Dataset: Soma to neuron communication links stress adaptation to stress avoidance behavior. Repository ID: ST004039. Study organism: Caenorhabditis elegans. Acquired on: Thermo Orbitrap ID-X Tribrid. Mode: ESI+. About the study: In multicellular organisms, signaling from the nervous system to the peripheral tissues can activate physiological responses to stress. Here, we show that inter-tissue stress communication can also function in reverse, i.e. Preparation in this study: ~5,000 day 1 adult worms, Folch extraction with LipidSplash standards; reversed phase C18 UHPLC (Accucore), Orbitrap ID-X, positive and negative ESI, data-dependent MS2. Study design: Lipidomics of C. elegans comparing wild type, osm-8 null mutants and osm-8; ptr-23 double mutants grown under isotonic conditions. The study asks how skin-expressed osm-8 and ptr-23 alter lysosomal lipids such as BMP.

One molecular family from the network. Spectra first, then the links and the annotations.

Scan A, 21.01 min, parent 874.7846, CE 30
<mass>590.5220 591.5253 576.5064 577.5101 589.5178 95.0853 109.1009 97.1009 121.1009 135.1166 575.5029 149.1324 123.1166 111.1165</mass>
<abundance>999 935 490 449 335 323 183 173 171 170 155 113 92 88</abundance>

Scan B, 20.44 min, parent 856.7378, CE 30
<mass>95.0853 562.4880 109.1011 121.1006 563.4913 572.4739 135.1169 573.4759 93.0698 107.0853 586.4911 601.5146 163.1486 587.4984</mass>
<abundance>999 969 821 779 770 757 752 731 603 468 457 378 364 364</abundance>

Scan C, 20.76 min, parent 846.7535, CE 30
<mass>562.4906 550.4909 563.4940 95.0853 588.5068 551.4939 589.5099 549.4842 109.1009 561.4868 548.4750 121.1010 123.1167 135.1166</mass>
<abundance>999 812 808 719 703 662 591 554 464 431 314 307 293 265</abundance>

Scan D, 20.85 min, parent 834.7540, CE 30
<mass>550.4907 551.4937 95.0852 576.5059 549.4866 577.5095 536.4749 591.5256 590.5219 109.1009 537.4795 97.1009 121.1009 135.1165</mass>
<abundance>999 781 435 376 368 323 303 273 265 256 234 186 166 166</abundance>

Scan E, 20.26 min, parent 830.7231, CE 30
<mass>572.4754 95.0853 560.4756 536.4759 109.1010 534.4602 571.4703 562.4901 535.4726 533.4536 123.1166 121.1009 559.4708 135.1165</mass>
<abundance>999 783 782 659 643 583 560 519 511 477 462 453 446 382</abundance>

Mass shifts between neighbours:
D to A: +40.0306, +C3H4
D to C: +11.9995, +C
B to A: +18.0468, +CH6
E to C: +16.0304, +CH4

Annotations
D: Fragment formulas: 549.4866 C35H65O4+, 95.0852 C7H11+. Lipid: TG 49:2 (C52H96O6, [M+NH4]+).
A: [M+NH4]+ of TG 52:3, C55H100O6 (rule-based lipid annotation).
C: Level 3: TG 50:3 | C53H96O6 | [M+NH4]+.
B: Composition C54H98NO6+; not identified further. Class: Glycerolipids.
E: triacylglycerol; TG 49:4; C52H92O6; [M+NH4]+.
